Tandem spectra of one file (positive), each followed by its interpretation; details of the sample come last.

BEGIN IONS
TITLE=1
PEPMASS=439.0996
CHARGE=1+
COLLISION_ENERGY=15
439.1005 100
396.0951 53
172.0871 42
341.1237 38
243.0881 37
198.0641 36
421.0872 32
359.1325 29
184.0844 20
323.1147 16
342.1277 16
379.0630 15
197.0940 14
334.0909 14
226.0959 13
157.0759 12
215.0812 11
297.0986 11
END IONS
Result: Likely formula C17H19N4O8P ([M+H]+, ion C17H20N4O8P+). Retention 3.8 min.
Fragment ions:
m/z 439.1005 C17H20N4O8P+ precursor
m/z 396.0951 C16H19N3O7P+
m/z 341.1237 C17H17N4O4+
m/z 323.1147 C15H20N2O4P+
m/z 215.0812 C12H11N2O2+
m/z 198.0641 C4H13N3O4P+
m/z 172.0871 C10H10N3+
m/z 157.0759 C10H9N2+

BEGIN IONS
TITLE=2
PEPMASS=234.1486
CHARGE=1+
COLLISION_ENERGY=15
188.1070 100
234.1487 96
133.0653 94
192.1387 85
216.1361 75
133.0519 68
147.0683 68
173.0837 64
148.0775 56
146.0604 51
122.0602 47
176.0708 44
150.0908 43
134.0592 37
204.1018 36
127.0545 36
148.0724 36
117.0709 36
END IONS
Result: Composition C14H20NO2+; not identified further. Retention 7.3 min.
Fragment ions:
m/z 234.1487 C14H20NO2+ precursor
m/z 204.1018 C12H14NO2+
m/z 192.1387 C12H18NO+
m/z 188.1070 C12H14NO+
m/z 176.0708 C10H10NO2+
m/z 173.0837 C11H11NO+•
m/z 150.0908 C9H12NO+
m/z 147.0683 C9H9NO+•
m/z 146.0604 C9H8NO+
m/z 134.0592 C8H8NO+
m/z 133.0653 C9H9O+
m/z 133.0519 C8H7NO+•
m/z 127.0545 C10H7+
m/z 122.0602 C7H8NO+
m/z 117.0709 C9H9+

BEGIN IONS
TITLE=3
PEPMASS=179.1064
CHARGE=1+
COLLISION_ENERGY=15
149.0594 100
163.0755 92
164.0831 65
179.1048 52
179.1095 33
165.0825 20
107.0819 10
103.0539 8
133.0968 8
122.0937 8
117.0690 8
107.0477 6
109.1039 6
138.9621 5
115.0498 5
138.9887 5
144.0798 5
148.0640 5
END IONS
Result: Composition C11H15O2+; not identified further. Retention 7.9 min.
Fragment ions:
m/z 179.1048 C11H15O2+ precursor
m/z 164.0831 C10H12O2+•
m/z 163.0755 C10H11O2+
m/z 149.0594 C9H9O2+
m/z 117.0690 C9H9+
m/z 103.0539 C8H7+
Ranked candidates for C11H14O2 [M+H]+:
Methyl isoeugenol, CC=Cc1ccc(OC)c(OC)c1 0.25
none of these 0.75

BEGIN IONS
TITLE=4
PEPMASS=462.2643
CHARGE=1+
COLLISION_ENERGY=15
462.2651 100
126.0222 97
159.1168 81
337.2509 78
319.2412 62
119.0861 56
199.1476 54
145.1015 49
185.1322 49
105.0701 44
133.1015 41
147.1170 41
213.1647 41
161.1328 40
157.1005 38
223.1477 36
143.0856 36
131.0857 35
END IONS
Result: Ion formula probably C26H40NO4S+. Retention 10.5 min.
Fragment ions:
m/z 462.2651 C26H40NO4S+ precursor
m/z 337.2509 C24H33O+
m/z 319.2412 C24H31+
m/z 223.1477 C17H19+
m/z 213.1647 C16H21+
m/z 199.1476 C15H19+
m/z 185.1322 C14H17+
m/z 161.1328 C12H17+
m/z 159.1168 C12H15+
m/z 157.1005 C12H13+
m/z 147.1170 C11H15+
m/z 145.1015 C11H13+
m/z 143.0856 C11H11+
m/z 133.1015 C10H13+
m/z 131.0857 C10H11+
m/z 126.0222 C2H8NO3S+
m/z 119.0861 C9H11+
m/z 105.0701 C8H9+

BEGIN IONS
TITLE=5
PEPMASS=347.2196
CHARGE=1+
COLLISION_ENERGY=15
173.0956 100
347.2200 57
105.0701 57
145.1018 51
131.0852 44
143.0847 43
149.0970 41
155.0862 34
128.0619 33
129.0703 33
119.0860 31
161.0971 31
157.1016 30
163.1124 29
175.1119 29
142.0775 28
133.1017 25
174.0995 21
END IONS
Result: Likely formula C21H30O4 ([M+H]+, ion C21H31O4+). Retention 10.5 min.
Fragment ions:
m/z 347.2200 C21H31O4+ precursor
m/z 175.1119 C12H15O+
m/z 173.0956 C12H13O+
m/z 163.1124 C11H15O+
m/z 161.0971 C11H13O+
m/z 157.1016 C12H13+
m/z 155.0862 C12H11+
m/z 149.0970 C10H13O+
m/z 145.1018 C11H13+
m/z 143.0847 C11H11+
m/z 142.0775 C11H10+•
m/z 133.1017 C10H13+
m/z 131.0852 C10H11+
m/z 129.0703 C10H9+
m/z 128.0619 C10H8+•
m/z 119.0860 C9H11+
m/z 105.0701 C8H9+
Ranked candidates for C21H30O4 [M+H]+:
CC(=O)C1(O)CCC2C3CC=C4CC(=O)CCC4(C)C3C(O)CC21C 0.12
CC(=O)C1(O)CCC2C3C(=O)C=C4CC(O)CCC4(C)C3CCC21C 0.06
CC(=O)C1CCC2C3C(=O)C=C4CC(O)CCC4(C)C3C(O)CC12C 0.05
none of these 0.77

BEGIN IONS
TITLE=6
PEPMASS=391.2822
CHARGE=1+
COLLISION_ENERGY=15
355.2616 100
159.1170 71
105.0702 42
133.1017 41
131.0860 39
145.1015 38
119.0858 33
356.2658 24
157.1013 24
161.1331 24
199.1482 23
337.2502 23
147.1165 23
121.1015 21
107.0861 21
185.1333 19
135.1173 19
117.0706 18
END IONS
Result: Likely formula C24H38O4 ([M+H]+, ion C24H39O4+). Class: Steroids and steroid derivatives. Retention 11.2 min.
Fragment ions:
m/z 355.2616 C24H35O2+
m/z 199.1482 C15H19+
m/z 185.1333 C14H17+
m/z 161.1331 C12H17+
m/z 159.1170 C12H15+
m/z 157.1013 C12H13+
m/z 147.1165 C11H15+
m/z 145.1015 C11H13+
m/z 135.1173 C10H15+
m/z 133.1017 C10H13+
m/z 131.0860 C10H11+
m/z 121.1015 C9H13+
m/z 119.0858 C9H11+
m/z 117.0706 C9H9+
m/z 107.0861 C8H11+
m/z 105.0702 C8H9+
Ranked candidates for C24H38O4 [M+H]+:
CC(CCC(=O)O)C1CCC2C3CC(=O)C4CC(O)CCC4(C)C3CCC12C 0.09
3beta,7beta-Dihydroxychol-5-en-24-oic Acid, CC(CCC(=O)O)C1CCC2C3C(O)C=C4CC(O)CCC4(C)C3CCC12C 0.05
none of these 0.86

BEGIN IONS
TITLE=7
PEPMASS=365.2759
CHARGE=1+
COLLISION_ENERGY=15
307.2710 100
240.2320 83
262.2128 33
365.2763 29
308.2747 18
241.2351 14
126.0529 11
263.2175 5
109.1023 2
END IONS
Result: [M+Na]+ of C19H38N2O3: Lauramidopropyl betaine, CCCCCCCCCCCC(=O)NCCC[N+](C)(C)CC(=O)[O-], or an isomer much like it. Class: Carboxylic acids and derivatives. Retention 11.5 min.
Fragment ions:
m/z 365.2763 C19H38N2NaO3+ precursor
m/z 307.2710 C17H36N2NaO+
m/z 262.2128 C15H29NNaO+
m/z 240.2320 C15H30NO+
m/z 126.0529 C4H9NNaO2+
Ranked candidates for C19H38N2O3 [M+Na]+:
Lauramidopropyl betaine, CCCCCCCCCCCC(=O)NCCC[N+](C)(C)CC(=O)[O-] 0.97
none of these 0.03

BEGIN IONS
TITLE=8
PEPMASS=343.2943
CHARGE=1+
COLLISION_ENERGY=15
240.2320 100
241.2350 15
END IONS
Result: Composition C19H39N2O3+; not identified further. Class: Carboxylic acids and derivatives. Retention 11.5 min.
Fragment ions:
m/z 240.2320 C15H30NO+

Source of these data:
Mass spectrometer: Waters SYNAPT G2-S
